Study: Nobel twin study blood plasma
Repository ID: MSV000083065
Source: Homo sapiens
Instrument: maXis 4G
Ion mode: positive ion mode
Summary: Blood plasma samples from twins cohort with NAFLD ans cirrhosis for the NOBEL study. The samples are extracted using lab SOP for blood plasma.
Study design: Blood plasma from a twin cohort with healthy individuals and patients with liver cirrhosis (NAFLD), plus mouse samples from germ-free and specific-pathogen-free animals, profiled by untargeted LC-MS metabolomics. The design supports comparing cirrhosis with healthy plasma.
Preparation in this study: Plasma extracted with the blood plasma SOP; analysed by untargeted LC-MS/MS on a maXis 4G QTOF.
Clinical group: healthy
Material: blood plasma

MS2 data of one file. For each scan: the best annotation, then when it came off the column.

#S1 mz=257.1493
Strong [above 30% of base peak]: [130.0495 [C5H8NO3+ loss of C7H13NO] 147.0766 [C5H11N2O3+ loss of C7H10O] 257.1493 [C12H21N2O4+ precursor]]
Medium [5-30%]: [83.0851 [C6H11+ loss of C6H10N2O4] 84.0426 86.0943 101.0709 [C4H9N2O+ loss of C8H12O3] 111.0792 [C7H11O+ loss of C5H10N2O3] 128.1070 [C7H14NO+ loss of C5H7NO3] 129.0648 [C5H9N2O2+ loss of C7H12O2] 215.0121 240.1228 [C12H18NO4+ loss of NH3]]
Weak [below 5%]: [194.1190 238.0986]
-> Composition C12H21N2O4+; not identified further. Likely class: Carboxylic acids and derivatives. Retention time: 2.4 min.
Structure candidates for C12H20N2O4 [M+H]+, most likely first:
- N(2)-[(2E)-3-methylhex-2-enoyl]-glutamine, CCCC(C)=CC(=O)NC(CCC(N)=O)C(=O)O 0.30
- 5-amino-2-(hept-2-enoylamino)-5-oxopentanoic acid, CCCCC=CC(=O)NC(CCC(N)=O)C(=O)O (in silico) 0.05
- none of these 0.65

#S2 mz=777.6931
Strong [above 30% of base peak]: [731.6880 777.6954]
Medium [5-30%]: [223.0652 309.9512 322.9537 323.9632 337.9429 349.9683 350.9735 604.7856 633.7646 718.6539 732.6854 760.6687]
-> Tentative: Thyroxine (C15H11I4NO4, [M+H]+), NC(Cc1cc(I)c(Oc2cc(I)c(O)c(I)c2)c(I)c1)C(=O)O, or a close isomer. Retention time: 4.6 min.

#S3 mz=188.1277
Strong [above 30% of base peak]: [170.1172 [C9H16NO2+ loss of H2O]]
Medium [5-30%]: [97.1013 [C7H13+ loss of C2H5NO3] 125.0952 [C8H13O+ loss of CH5NO2] 142.1217 [C8H16NO+ loss of CH2O2] 152.1073 153.0909 [C9H13O2+ loss of H2O + NH3] 171.1206 188.1292 [C9H18NO3+ precursor]]
Weak [below 5%]: [83.0864 107.0851 [C8H11+ loss of CH7NO3] 124.1118 [C8H14N+ loss of CH2O2 + H2O] 135.0802 [C9H11O+ loss of 2 H2O + NH3]]
-> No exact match. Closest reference: Azelaic acid, O=C(O)CCCCCCCC(=O)O ([M+H]+ 189.1121), shifted by -0.9840 (+HN -O). 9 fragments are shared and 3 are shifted. Formula C9H17NO3, [M+H]+. Suggests O replaced by NH (such as acid to amide). The link is tentative. Retention time: 2.2 min.

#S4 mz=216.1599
Strong [above 30% of base peak]: [198.1487 [C11H20NO2+ loss of H2O]]
Medium [5-30%]: [80.9489 85.0844 97.0654 125.0592 133.9264 135.1147 164.1182 [C11H16O+•] 170.1551 175.9861 180.1378 [C11H18NO+ loss of 2 H2O] 181.1253 199.1370 204.1034]
-> Composition C11H22NO3+; not identified further. Retention time: 3.3 min.

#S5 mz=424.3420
Strong [above 30% of base peak]: [424.3427 [C25H46NO4+ precursor]]
Medium [5-30%]: [85.0274 [C4H5O2+]]
Weak [below 5%]: [81.0697 [C6H9+] 83.0857 [C6H11+] 86.0308 95.0867 97.1005 [C7H13+] 119.0834 133.1065 137.1333 144.1002 [C7H14NO2+] 255.1603 263.2352 [C18H31O+ loss of C7H15NO3] 365.2712]
-> CAR 18:2, C25H45NO4, [M+H]+ (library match). Class: acylcarnitine. Retention time: 7.4 min.

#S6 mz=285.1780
Strong [above 30% of base peak]: [154.0832 [C6H13NNaO2+ loss of C6H13NO2]]
Medium [5-30%]: [136.0747 [C8H10NO+ loss of C4H16NNaO3] 152.0542 155.0876 165.0573 182.0795]
Weak [below 5%]: [86.0960 132.1025 149.0212 153.0669 156.0897 172.0918 241.0506 265.0558]
-> Composition C12H26N2NaO4+; not identified further. Retention time: 0.6 min.

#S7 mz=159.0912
Strong [above 30% of base peak]: [132.0797 [C9H10N+ loss of HCN] 159.0912 [C10H11N2+ precursor]]
Medium [5-30%]: [115.0537 [C9H7+ loss of CH4N2] 117.0571 [C8H7N+•] 130.0650 [C9H8N+ loss of CH3N] 142.0637 [C10H8N+ loss of NH3]]
Weak [below 5%]: [89.0374 116.0537 118.0629 125.1567 131.0686 132.0416 133.0815 143.0700]
-> Ion C10H11N2+, likely [M+H]+ of C10H10N2; structure open. Likely class: Indoles and derivatives. Retention time: 1.6 min.
Structure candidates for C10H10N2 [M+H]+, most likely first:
- 1,2,3,4-tetrahydropyrrolo[2,3-b]indole, c1ccc2c3c([nH]c2c1)NCC3 0.32
- 3-(aziridin-2-yl)-1H-indole, c1ccc2c(C3CN3)c[nH]c2c1 0.10
- 2-(1H-indol-3-yl)ethanimine, N=CCc1c[nH]c2ccccc12 0.06
- none of these 0.52

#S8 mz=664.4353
Strong [above 30% of base peak]: [664.4344 [C37H63NO7P+ precursor]]
Medium [5-30%]: [184.0722 [C5H15NO4P+]]
Weak [below 5%]: [135.1208 232.1325 [C14H18NO2+] 323.2339 [C16H36O4P+] 373.1239 572.5516 642.8905 644.3696 653.4505 653.9509 661.5139 661.9567 662.4612]
-> Formula only (level 4): ion C37H63NO7P+; adduct uncertain. Retention time: 11.0 min.

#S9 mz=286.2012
Strong [above 30% of base peak]: [85.0278 [C4H5O2+] 286.2017 [C15H28NO4+ precursor]]
Medium [5-30%]: [227.1269 [C12H19O4+ loss of C3H9N]]
Weak [below 5%]: [86.0331 97.1005 [C7H13+ loss of C8H15NO4] 125.0945 144.1024 228.1321]
-> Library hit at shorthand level: CAR 8:1 | C15H27NO4 | [M+H]+. The chain is known only by its carbons and double bonds. Retention time: 3.1 min.

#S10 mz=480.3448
Strong [above 30% of base peak]: [104.1068 [C5H14NO+] 184.0720 [C5H15NO4P+] 480.3455 [C24H51NO6P+ precursor]]
Medium [5-30%]: [86.0958 [C5H12N+] 124.9995 [C2H6O4P+] 166.0636 181.0287 240.0992 [C8H19NO5P+]]
Weak [below 5%]: [174.0516 185.0770 186.0750 241.1020 339.2867 [C21H39O3+ loss of C3H12NO3P] 462.2992]
-> C24H50NO6P, [M+H]+: LPC O-16:1 or an isomer (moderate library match). The chain is known only by its carbons and double bonds. Belongs to ether lysophosphatidylcholine. Retention time: 7.6 min.

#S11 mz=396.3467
Strong [above 30% of base peak]: [86.0959 [C5H12N+] 132.1016 [C6H14NO2+] 396.3510]
Medium [5-30%]: [350.3425]
Weak [below 5%]: [87.0989 95.0853 [C7H11+] 121.1004 [C9H13+] 133.1056 378.3398 394.3295]
-> Level 3: C24H45NO3 | [M+H]+ | FA 18:1 amide of leucine or isomer. (N-acyl amide). Retention time: 10.3 min.

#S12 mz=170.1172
Strong [above 30% of base peak]: [170.1179 [C9H16NO2+ precursor]]
Medium [5-30%]: [83.0853 [C6H11+ loss of C3H5NO2] 97.1014 [C7H13+ loss of C2H3NO2] 107.0845 [C8H11+ loss of CH5NO2] 125.0951 [C8H13O+ loss of CH3NO] 135.0807 [C9H11O+ loss of H2O + NH3] 142.1221 [C8H16NO+ loss of CO] 152.1064 [C9H14NO+ loss of H2O] 153.0914]
Weak [below 5%]: [81.0685 [C6H9+ loss of C3H7NO2] 109.0642 [C7H9O+ loss of C2H7NO] 124.1101 142.0792 143.1242]
-> Composition C9H16NO2+; not identified further. Retention time: 2.2 min.

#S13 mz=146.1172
Strong [above 30% of base peak]: [100.1123 [C6H14N+ loss of CH2O2] 146.1183 [C7H16NO2+ precursor]]
Medium [5-30%]: [85.0283 86.0048 100.0649 101.0200 102.0252 113.0338 119.0114 119.0467 122.0196 127.0785 127.0963 129.0546]
-> Composition C7H16NO2+; not identified further. Likely class: Carboxylic acids and derivatives. Retention time: 1.5 min.

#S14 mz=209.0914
Strong [above 30% of base peak]: [94.0649 [C6H8N+ loss of C4H5NO3] 118.0658 120.0433 [C7H6NO+ loss of C3H7NO2] 136.0748 [C8H10NO+ loss of C2H3NO2] 146.0591 [C9H8NO+ loss of CH5NO2] 174.0524 192.0654 [C10H10NO3+ loss of NH3] 209.0944]
Medium [5-30%]: [132.0437 [C8H6NO+ loss of C2H7NO2] 150.0517 163.0297 163.0863 [C9H11N2O+ loss of CH2O2] 181.0405 193.0687]
-> Formula C10H12N2O3, ion [M+H]+. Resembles Kynurenine (Nc1ccccc1C(=O)CC(N)C(=O)O) but not peak for peak; possibly an isomer. Retention time: 0.8 min.

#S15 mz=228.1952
Strong [above 30% of base peak]: [175.1479 [C13H19+ loss of 2 H2O + NH3] 193.1587 [C13H21O+ loss of H2O + NH3] 228.1955 [C13H26NO2+ precursor]]
Medium [5-30%]: [85.0628 95.0858 [C7H11+ loss of C6H15NO2] 107.0855 [C8H11+ loss of C5H15NO2] 109.1011 [C8H13+ loss of C5H13NO2] 133.1015 [C10H13+ loss of C3H13NO2] 142.9986 157.9929 176.1519 181.1592 185.0959 211.1674 [C13H23O2+ loss of NH3]]
-> Composition C13H26NO2+; not identified further. Retention time: 5.0 min.

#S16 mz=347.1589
Strong [above 30% of base peak]: [241.0964 [C14H13N2O2+ loss of C4H10O3] 255.1151 283.1065 [C16H15N2O3+ loss of C2H8O2] 315.1323 [C17H19N2O4+ loss of CH4O]]
Medium [5-30%]: [171.0831 212.0918 213.1012 [C13H13N2O+ loss of C5H10O4] 226.0703 [C10H12NO5+ loss of C8H11N] 227.0715 265.0810 [C12H13N2O5+ loss of C6H10] 284.1107 303.2058 316.1390 [C17H20N2O4+•] 317.1353]
-> Ion C18H23N2O5+, likely [M+H]+ of C18H22N2O5; structure open. Retention time: 4.1 min.

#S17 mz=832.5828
Strong [above 30% of base peak]: [184.0726]
Medium [5-30%]: [146.9810 [C2H5NaO4P+] 830.5610 832.5885 [C46H84NNaO8P+ precursor]]
Weak [below 5%]: [86.0958 124.9995 185.0783 625.5225 627.5312 647.4979 649.5175 [C43H69O4+ loss of C3H15NNaO4P] 828.5571 829.5514 829.5990]
-> Composition C46H84NNaO8P+; not identified further. Likely class: Glycerophospholipids. This ion alone may not settle the call. Retention time: 10.3 min.
